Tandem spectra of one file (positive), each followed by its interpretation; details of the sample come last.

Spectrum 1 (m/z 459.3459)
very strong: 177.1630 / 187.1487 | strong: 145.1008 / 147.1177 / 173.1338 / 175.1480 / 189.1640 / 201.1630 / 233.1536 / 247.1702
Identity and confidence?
Likely formula C29H46O4 ([M+H]+, ion C29H47O4+). Class: Prenol lipids. Observed at 6.5 min.
Peak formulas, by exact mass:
- 145.1008 C11H13+
- 147.1177 C11H15+
- 173.1338 C13H17+
- 175.1480 C13H19+
- 177.1630 C13H21+
- 187.1487 C14H19+
- 189.1640 C14H21+
- 201.1630 C15H21+
- 233.1536 C15H21O2+
- 247.1702 C16H23O2+

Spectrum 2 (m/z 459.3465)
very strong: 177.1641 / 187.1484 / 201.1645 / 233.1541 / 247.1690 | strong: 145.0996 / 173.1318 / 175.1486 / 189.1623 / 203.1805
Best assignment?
Likely formula C29H46O4 ([M+H]+, ion C29H47O4+). Class: Prenol lipids. Observed at 6.5 min.
Peak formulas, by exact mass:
- 173.1318 C13H17+
- 175.1486 C13H19+
- 177.1641 C13H21+
- 187.1484 C14H19+
- 189.1623 C14H21+
- 201.1645 C15H21+
- 203.1805 C15H23+
- 233.1541 C15H21O2+
- 247.1690 C16H23O2+

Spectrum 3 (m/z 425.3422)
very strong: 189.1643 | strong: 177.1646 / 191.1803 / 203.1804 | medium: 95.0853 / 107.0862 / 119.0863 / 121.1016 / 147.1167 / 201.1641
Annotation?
Ion formula C29H45O2+; adduct and structure open. Class: Prenol lipids. Observed at 7.2 min.
Peak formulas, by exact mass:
- 95.0853 C7H11+
- 107.0862 C8H11+
- 119.0863 C9H11+
- 121.1016 C9H13+
- 147.1167 C11H15+
- 177.1646 C13H21+
- 189.1643 C14H21+
- 191.1803 C14H23+
- 201.1641 C15H21+
- 203.1804 C15H23+

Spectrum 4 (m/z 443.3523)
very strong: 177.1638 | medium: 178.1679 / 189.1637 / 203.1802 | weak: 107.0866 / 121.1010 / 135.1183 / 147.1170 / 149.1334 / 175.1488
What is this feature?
Likely formula C29H46O3 ([M+H]+, ion C29H47O3+). Observed at 7.3 min.
Peak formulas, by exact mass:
- 107.0866 C8H11+
- 121.1010 C9H13+
- 135.1183 C10H15+
- 147.1170 C11H15+
- 149.1334 C11H17+
- 175.1488 C13H19+
- 177.1638 C13H21+
- 189.1637 C14H21+
- 203.1802 C15H23+

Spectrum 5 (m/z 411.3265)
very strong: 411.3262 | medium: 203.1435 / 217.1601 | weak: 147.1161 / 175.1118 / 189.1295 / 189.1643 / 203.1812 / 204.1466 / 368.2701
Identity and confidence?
Ion formula C28H43O2+; adduct and structure open. Observed at 7.3 min.
Peak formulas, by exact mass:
- 147.1161 C11H15+
- 175.1118 C12H15O+
- 189.1295 C13H17O+
- 189.1643 C14H21+
- 203.1435 C14H19O+
- 203.1812 C15H23+
- 217.1601 C15H21O+
- 411.3262 C28H43O2+ (precursor)

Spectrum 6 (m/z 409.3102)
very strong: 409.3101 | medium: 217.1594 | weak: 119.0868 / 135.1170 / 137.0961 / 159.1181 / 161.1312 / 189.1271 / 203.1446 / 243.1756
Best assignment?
Likely formula C28H40O2 ([M+H]+, ion C28H41O2+). Observed at 7.6 min.
Ranked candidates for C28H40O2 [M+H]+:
- 0.24 CC1CC(=O)CC2(C)C1CCC1(C)C2CC=C2C3=C(CCC(C)(C)C3=O)CCC21C
- 0.13 CC1(C)CC(=O)C2=C(C1)C1=CCC3C(C)(CCC4C(C)(C)C(=O)CCC43C)C1CC2
- 0.63 something else
Peak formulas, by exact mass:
- 119.0868 C9H11+
- 135.1170 C10H15+
- 137.0961 C9H13O+
- 159.1181 C12H15+
- 189.1271 C13H17O+
- 203.1446 C14H19O+
- 217.1594 C15H21O+
- 243.1756 C17H23O+
- 409.3101 C28H41O2+ (precursor)

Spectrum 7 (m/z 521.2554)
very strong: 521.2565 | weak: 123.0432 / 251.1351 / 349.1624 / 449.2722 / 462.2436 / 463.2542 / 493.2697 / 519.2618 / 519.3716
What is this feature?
No confident match or formula. Observed at 8.0 min.

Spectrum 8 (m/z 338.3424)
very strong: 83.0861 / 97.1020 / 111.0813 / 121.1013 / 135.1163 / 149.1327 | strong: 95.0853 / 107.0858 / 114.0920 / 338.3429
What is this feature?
[M+H]+ of FA 22:1 amide, C22H43NO; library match, given at the level the spectrum supports. Observed at 9.0 min.
Peak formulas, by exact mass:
- 83.0861 C6H11+
- 95.0853 C7H11+
- 97.1020 C7H13+
- 107.0858 C8H11+
- 111.0813 C7H11O+
- 114.0920 C6H12NO+
- 121.1013 C9H13+
- 135.1163 C10H15+
- 149.1327 C11H17+
- 338.3429 C22H44NO+ (precursor)

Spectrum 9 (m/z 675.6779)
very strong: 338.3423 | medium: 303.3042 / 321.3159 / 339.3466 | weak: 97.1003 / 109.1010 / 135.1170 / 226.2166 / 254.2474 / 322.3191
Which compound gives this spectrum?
Ion formula C44H87N2O2+; adduct and structure open. Observed at 9.1 min.
Peak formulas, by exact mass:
- 97.1003 C7H13+
- 109.1010 C8H13+
- 135.1170 C10H15+
- 226.2166 C14H28NO+
- 254.2474 C16H32NO+
- 321.3159 C22H41O+
- 338.3423 C22H44NO+

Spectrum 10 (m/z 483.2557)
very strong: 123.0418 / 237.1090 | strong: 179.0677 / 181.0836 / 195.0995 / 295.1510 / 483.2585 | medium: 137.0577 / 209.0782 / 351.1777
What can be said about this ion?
No annotation. Observed at 11.3 min.

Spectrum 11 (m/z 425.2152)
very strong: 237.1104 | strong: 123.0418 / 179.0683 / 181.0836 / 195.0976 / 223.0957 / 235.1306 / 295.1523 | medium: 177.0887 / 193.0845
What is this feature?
Likely formula C20H34O8 ([M+Na]+, ion C20H34NaO8+). Observed at 11.5 min.
Peak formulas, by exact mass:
- 177.0887 C9H14NaO2+
- 179.0683 C8H12NaO3+
- 181.0836 C8H14NaO3+
- 235.1306 C12H20NaO3+

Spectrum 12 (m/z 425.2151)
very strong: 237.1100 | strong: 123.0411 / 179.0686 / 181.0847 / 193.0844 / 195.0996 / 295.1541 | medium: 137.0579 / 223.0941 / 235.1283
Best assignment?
Likely formula C20H34O8 ([M+Na]+, ion C20H34NaO8+). Observed at 11.5 min.
Peak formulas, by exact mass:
- 179.0686 C8H12NaO3+
- 193.0844 C9H14NaO3+
- 195.0996 C9H16NaO3+
- 223.0941 C10H16NaO4+

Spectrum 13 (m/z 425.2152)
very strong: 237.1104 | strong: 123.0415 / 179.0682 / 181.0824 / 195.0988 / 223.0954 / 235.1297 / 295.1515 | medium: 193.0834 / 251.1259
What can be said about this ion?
Likely formula C20H34O8 ([M+Na]+, ion C20H34NaO8+). Observed at 12.0 min.
Peak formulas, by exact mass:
- 179.0682 C8H12NaO3+
- 181.0824 C8H14NaO3+
- 193.0834 C9H14NaO3+
- 195.0988 C9H16NaO3+
- 235.1297 C12H20NaO3+
- 295.1515 C14H24NaO5+

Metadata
Sample origin: Ceratotherium simum simum
MS platform: maXis
Study design: Untargeted metabolomics of fecal extracts from southern white rhinoceros sampled as numbered animals and wells.
Extract: methanol
Material: feces
Method: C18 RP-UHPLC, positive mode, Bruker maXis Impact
Data set: SD Zoo - TheWilds - Maxis
Repository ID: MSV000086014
